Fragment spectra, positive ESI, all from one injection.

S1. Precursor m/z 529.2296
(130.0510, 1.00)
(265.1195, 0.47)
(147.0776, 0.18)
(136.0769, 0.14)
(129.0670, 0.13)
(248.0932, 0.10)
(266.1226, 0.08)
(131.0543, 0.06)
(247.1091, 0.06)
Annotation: The ion is C26H33N4O8+. Likely class: Carboxylic acids and derivatives. Retention 2.0 min.
Chance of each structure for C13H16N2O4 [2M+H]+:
0.30 Phenylacetylglutamine, NC(=O)CCC(NC(=O)Cc1ccccc1)C(=O)O
0.70 something else
Fragment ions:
129.0670 C5H9N2O2+
130.0510 C5H8NO3+
136.0769 C8H10NO+
147.0776 C5H11N2O3+
247.1091 C13H15N2O3+
248.0932 C13H14NO4+
265.1195 C13H17N2O4+

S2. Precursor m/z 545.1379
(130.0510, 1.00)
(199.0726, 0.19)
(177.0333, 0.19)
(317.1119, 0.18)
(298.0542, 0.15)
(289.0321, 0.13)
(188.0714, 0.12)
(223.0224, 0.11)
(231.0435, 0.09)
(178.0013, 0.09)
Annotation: Ion C21H29N4O9S2+, likely [M+H]+ of C21H28N4O9S2; structure open. Likely class: Carboxylic acids and derivatives. Retention 2.3 min.
Chance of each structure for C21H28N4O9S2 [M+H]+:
0.20 NC(CSSCC(NC(=O)CCC(NC(=O)Cc1ccccc1)C(=O)O)C(=O)NCC(=O)O)C(=O)O (in silico)
0.80 something else
Fragment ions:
130.0510 C5H8NO3+
177.0333 C5H9N2O3S+
178.0013 C5H8NO2S2+
188.0714 C11H10NO2+
199.0726 C8H11N2O4+

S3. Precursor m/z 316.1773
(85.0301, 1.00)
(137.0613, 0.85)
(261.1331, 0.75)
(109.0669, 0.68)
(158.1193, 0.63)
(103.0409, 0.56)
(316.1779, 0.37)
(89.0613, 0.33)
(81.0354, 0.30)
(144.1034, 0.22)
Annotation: Fragments are those of a acylcarnitine. Mass fits CAR 8:2;O2, C15H25NO6, as [M+H]+. Retention 2.3 min.
Fragment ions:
81.0354 C5H5O+
85.0301 C4H5O2+
89.0613 C4H9O2+
103.0409 C4H7O3+
109.0669 C7H9O+
137.0613 C8H9O2+ (loss of C7H17NO4)
144.1034 C7H14NO2+ (loss of C8H12O4)
158.1193 C8H16NO2+ (loss of C7H10O4)
316.1779 C15H26NO6+ precursor

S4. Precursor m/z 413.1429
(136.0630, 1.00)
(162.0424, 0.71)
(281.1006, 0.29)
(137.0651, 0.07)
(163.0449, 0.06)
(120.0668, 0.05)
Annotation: C15H20N6O8, seen as [M+H]+. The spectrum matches N6-Threonylcarbamoyladenosine, CC(O)C(NC(=O)Nc1ncnc2c1ncn2C1OC(CO)C(O)C1O)C(=O)O (MSI level 2). Retention 2.4 min.
Fragment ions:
120.0668 C4H10NO3+
136.0630 C5H6N5+ protonated adenine

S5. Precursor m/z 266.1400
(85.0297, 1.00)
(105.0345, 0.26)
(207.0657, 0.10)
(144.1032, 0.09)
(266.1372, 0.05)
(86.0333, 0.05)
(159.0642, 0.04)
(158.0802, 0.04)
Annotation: The ion is C14H20NO4+. Retention 2.4 min.
Chance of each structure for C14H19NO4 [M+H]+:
0.30 Benzoyl-carnitine, C[N+](C)(C)CC(CC(=O)[O-])OC(=O)c1ccccc1
0.70 something else
Fragment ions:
85.0297 C4H5O2+ (loss of C10H15NO2)
105.0345 C7H5O+ (loss of C7H15NO3)
144.1032 C7H14NO2+ (loss of C7H6O2)
207.0657 C11H11O4+ (loss of C3H9N)

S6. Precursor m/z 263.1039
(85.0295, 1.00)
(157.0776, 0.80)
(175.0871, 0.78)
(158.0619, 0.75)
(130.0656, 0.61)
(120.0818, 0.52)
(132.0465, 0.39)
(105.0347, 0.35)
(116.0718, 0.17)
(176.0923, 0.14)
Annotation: Ion C13H15N2O4+, likely [M+H]+ of C13H14N2O4; structure open. Retention 2.4 min.
Chance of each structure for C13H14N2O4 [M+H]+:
0.30 2-acetamido-3-(2-oxo-1,3-dihydroindol-3-yl)propanoic acid, CC(=O)NC(CC1C(=O)Nc2ccccc21)C(=O)O
0.18 CC(=O)N1C(C(=O)O)CC2(O)c3ccccc3NC12
0.52 something else
Fragment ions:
85.0295 C4H5O2+ (loss of C9H10N2O2)
105.0347 C7H5O+ (loss of C6H10N2O3)
116.0718 C5H10NO2+ (loss of C8H5NO2)
120.0818 C8H10N+ (loss of C5H5NO4)
130.0656 C9H8N+ (loss of C4H7NO4)
132.0465 C8H6NO+ (loss of C5H9NO3)
157.0776 C10H9N2+ (loss of C3H6O4)
158.0619 C10H8NO+ (loss of C3H7NO3)
175.0871 C10H11N2O+ (loss of C3H4O3)

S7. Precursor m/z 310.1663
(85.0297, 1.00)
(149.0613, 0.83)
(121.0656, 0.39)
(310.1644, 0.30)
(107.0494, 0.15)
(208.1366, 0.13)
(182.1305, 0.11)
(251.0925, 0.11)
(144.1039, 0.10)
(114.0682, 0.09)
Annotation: The ion is C16H24NO5+. Retention 2.5 min.
Fragment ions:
85.0297 C4H5O2+
107.0494 C7H7O+
121.0656 C8H9O+ (loss of C8H15NO4)
144.1039 C7H14NO2+ (loss of C9H10O3)
149.0613 C9H9O2+ (loss of C7H15NO3)
208.1366 C12H18NO2+ (loss of C4H6O3)
251.0925 C13H15O5+ (loss of C3H9N)
310.1644 C16H24NO5+ precursor

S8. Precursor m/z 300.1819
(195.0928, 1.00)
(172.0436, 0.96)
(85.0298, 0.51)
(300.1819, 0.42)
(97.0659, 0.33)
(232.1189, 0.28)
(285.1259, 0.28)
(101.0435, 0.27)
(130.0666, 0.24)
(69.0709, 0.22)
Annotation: acylcarnitine; CAR 8:2;O; C15H25NO5; [M+H]+. Retention 2.5 min.
Fragment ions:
69.0709 C5H9+
85.0298 C4H5O2+
97.0659 C6H9O+
130.0666 C9H8N+ (loss of C6H18O5)
232.1189 C10H18NO5+ (loss of C5H8)
300.1819 C15H26NO5+ precursor

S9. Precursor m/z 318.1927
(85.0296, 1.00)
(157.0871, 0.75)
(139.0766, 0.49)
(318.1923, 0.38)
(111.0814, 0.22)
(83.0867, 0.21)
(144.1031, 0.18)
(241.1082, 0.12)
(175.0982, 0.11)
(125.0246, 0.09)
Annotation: Fragments are those of a acylcarnitine. Mass fits CAR 8:1;O2, C15H27NO6, as [M+H]+. Retention 2.6 min.
Fragment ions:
83.0867 C6H11+
85.0296 C4H5O2+
111.0814 C7H11O+
125.0246 C6H5O3+ (loss of C9H23NO3)
139.0766 C8H11O2+ (loss of C7H17NO4)
144.1031 C7H14NO2+ (loss of C8H14O4)
157.0871 C8H13O3+ (loss of C7H15NO3)
175.0982 C8H15O4+ (loss of C7H13NO2)
241.1082 C12H17O5+ (loss of C3H11NO)
318.1923 C15H28NO6+ precursor

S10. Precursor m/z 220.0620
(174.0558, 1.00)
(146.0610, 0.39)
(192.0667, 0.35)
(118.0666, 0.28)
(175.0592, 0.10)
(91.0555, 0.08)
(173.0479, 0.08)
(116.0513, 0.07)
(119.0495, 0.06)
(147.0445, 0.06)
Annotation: Ion C11H10NO4+, likely [M+H]+ of C11H9NO4; structure open. Retention 2.7 min.
Chance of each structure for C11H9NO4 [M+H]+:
0.40 4-hydroxy-8-methoxyquinoline-2-carboxylic acid, COc1cccc2c(O)cc(C(=O)O)nc12
0.04 2-(8-hydroxy-4-oxo-1H-quinolin-2-yl)acetic acid, O=C(O)Cc1cc(=O)c2cccc(O)c2[nH]1
0.56 something else
Fragment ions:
91.0555 C7H7+ (loss of C4H3NO4)
116.0513 C8H6N+ (loss of C3H4O4)
118.0666 C8H8N+ (loss of C3H2O4)
119.0495 C8H7O+ (loss of C3H3NO3)
146.0610 C9H8NO+ (loss of C2H2O3)
147.0445 C9H7O2+ (loss of C2H3NO2)
174.0558 C10H8NO2+ (loss of CH2O2)
192.0667 C10H10NO3+ (loss of CO)

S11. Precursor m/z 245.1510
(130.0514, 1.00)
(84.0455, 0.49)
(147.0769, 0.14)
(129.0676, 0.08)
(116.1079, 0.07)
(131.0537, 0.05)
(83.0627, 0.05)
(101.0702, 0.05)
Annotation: [M+H]+ of C11H20N2O4; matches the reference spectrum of CCCCCC(=O)NC(CCC(N)=O)C(=O)O. Retention 2.7 min.
Fragment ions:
84.0455 C4H6NO+ (loss of C7H15NO3)
116.1079 C6H14NO+ (loss of C5H7NO3)
129.0676 C5H9N2O2+ (loss of C6H12O2)
130.0514 C5H8NO3+ (loss of C6H13NO)
147.0769 C5H11N2O3+ (loss of C6H10O)

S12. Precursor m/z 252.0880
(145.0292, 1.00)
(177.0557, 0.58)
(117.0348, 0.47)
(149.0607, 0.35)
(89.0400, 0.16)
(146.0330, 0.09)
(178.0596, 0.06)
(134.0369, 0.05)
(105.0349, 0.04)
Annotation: The ion is C12H14NO5+. Retention 2.8 min.
Fragment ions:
89.0400 C7H5+ (loss of C5H9NO5)
105.0349 C7H5O+ (loss of C5H9NO4)
117.0348 C8H5O+ (loss of C4H9NO4)
145.0292 C9H5O2+ (loss of C3H9NO3)
149.0607 C9H9O2+ (loss of C3H5NO3)
177.0557 C10H9O3+ (loss of C2H5NO2)

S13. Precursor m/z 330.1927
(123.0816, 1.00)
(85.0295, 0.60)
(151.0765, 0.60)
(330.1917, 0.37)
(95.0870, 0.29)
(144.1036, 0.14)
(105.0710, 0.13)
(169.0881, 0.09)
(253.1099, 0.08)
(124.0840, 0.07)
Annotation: acylcarnitine; CAR 9:2;O2; C16H27NO6; [M+H]+. Retention 2.8 min.
Fragment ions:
85.0295 C4H5O2+
95.0870 C7H11+
105.0710 C8H9+
123.0816 C8H11O+
144.1036 C7H14NO2+ (loss of C9H14O4)
151.0765 C9H11O2+ (loss of C7H17NO4)
169.0881 C9H13O3+ (loss of C7H15NO3)
253.1099 C13H17O5+ (loss of C3H11NO)
330.1917 C16H28NO6+ precursor

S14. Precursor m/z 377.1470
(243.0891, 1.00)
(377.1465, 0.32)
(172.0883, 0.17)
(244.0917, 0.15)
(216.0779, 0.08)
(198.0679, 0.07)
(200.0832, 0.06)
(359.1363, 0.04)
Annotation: C17H20N4O6, seen as [M+H]+. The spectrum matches Riboflavin, Cc1cc2nc3c(=O)[nH]c(=O)nc-3n(CC(O)C(O)C(O)CO)c2cc1C (MSI level 2). Retention 2.8 min.
Fragment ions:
172.0883 C10H10N3+
198.0679 C11H8N3O+ (loss of C6H13NO5)
200.0832 C11H10N3O+ (loss of C6H11NO5)
359.1363 C17H19N4O5+ (loss of H2O)
377.1465 C17H21N4O6+ precursor

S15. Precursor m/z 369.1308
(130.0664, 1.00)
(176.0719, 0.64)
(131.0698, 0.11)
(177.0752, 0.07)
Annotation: Ion C16H21N2O8+, likely [M+NH4]+ of C16H17NO8; structure open. Retention 2.9 min.
Chance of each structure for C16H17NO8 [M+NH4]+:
0.13 O=C(O)Cc1cn(C2OC(C(=O)O)C(O)C(O)C2O)c2ccccc12 (in silico)
0.05 Indolylacetylglucuronide, O=C(Cc1c[nH]c2ccccc12)OC1OC(C(=O)O)C(O)C(O)C1O
0.82 something else
Fragment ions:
130.0664 C9H8N+
176.0719 C10H10NO2+ (loss of C6H11NO6)

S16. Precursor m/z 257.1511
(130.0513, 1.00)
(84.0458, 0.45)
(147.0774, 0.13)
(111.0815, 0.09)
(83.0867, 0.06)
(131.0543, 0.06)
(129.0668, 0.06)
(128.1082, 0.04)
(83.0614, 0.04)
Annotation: Ion C12H21N2O4+, likely [M+H]+ of C12H20N2O4; structure open. Retention 3.0 min.
Chance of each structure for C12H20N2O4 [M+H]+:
0.17 N(2)-[(2E)-3-methylhex-2-enoyl]-glutamine, CCCC(C)=CC(=O)NC(CCC(N)=O)C(=O)O
0.06 5-amino-2-(hept-2-enoylamino)-5-oxopentanoic acid, CCCCC=CC(=O)NC(CCC(N)=O)C(=O)O (in silico)
0.77 something else
Fragment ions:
83.0614 C4H7N2+ (loss of C8H14O4)
83.0867 C6H11+ (loss of C6H10N2O4)
84.0458 C4H6NO+ (loss of C8H15NO3)
111.0815 C7H11O+ (loss of C5H10N2O3)
128.1082 C7H14NO+ (loss of C5H7NO3)
129.0668 C5H9N2O2+ (loss of C7H12O2)
130.0513 C5H8NO3+ (loss of C7H13NO)
147.0774 C5H11N2O3+ (loss of C7H10O)

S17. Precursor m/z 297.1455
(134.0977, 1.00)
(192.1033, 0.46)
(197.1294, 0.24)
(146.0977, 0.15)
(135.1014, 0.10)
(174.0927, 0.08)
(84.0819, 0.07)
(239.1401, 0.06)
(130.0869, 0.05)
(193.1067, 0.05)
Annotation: Ion C14H21N2O5+, likely [M+H]+ of C14H20N2O5; structure open. Retention 3.1 min.
Chance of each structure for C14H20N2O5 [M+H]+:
0.11 CC(=O)NC(CCCCn1cccc1C(=O)CO)C(=O)O (in silico)
0.03 CC(=O)NC(CCCCn1c(C=O)ccc1CO)C(=O)O (in silico)
0.86 something else
Fragment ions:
84.0819 C5H10N+
130.0869 C6H12NO2+ (loss of C8H9NO3)
134.0977 C9H12N+ (loss of C5H9NO5)
146.0977 C10H12N+ (loss of C4H9NO5)
174.0927 C11H12NO+ (loss of C3H9NO4)
192.1033 C11H14NO2+ (loss of C3H7NO3)
197.1294 C10H17N2O2+ (loss of C4H4O3)
239.1401 C12H19N2O3+ (loss of C2H2O2)

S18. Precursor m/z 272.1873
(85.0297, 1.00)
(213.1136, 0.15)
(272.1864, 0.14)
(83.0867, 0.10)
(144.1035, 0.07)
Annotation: CAR 7:1, C14H25NO4, [M+H]+; acylcarnitine by its class-specific fragments. Retention 3.1 min.
Fragment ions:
83.0867 C6H11+ (loss of C8H15NO4)
85.0297 C4H5O2+ (loss of C10H21NO2)
144.1035 C7H14NO2+ (loss of C7H12O2)
213.1136 C11H17O4+ (loss of C3H9N)
272.1864 C14H26NO4+ precursor

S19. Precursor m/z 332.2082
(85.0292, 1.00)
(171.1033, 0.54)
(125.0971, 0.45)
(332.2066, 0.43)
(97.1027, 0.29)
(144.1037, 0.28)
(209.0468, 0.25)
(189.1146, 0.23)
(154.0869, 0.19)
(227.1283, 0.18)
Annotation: Level 3: CAR 9:1;O2 | C16H29NO6 | [M+H]+. Retention 3.1 min.
Fragment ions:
85.0292 C4H5O2+
97.1027 C7H13+
125.0971 C8H13O+
144.1037 C7H14NO2+ (loss of C9H16O4)
154.0869 C8H12NO2+ (loss of C8H18O4)
171.1033 C9H15O3+ (loss of C7H15NO3)
189.1146 C9H17O4+ (loss of C7H13NO2)
227.1283 C12H19O4+ (loss of C4H11NO2)
332.2066 C16H30NO6+ precursor

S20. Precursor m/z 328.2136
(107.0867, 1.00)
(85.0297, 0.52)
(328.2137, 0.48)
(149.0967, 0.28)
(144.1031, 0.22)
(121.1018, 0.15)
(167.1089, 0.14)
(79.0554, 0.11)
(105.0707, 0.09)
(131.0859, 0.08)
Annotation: CAR 10:2;O, C17H29NO5, [M+H]+; acylcarnitine by its class-specific fragments. Retention 3.2 min.
Fragment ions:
79.0554 C6H7+
85.0297 C4H5O2+
105.0707 C8H9+
107.0867 C8H11+
121.1018 C9H13+
131.0859 C10H11+ (loss of C7H19NO5)
144.1031 C7H14NO2+ (loss of C10H16O3)
149.0967 C10H13O+ (loss of C7H17NO4)
167.1089 C10H15O2+ (loss of C7H15NO3)
328.2137 C17H30NO5+ precursor

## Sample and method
Organism: Homo sapiens
Instrument: maXis
Run details: material: urine; method: C18 RP-UHPLC, positive, Bruker maXis Impact; treatment: after probiotic supplement; clinical group: pregnant
Data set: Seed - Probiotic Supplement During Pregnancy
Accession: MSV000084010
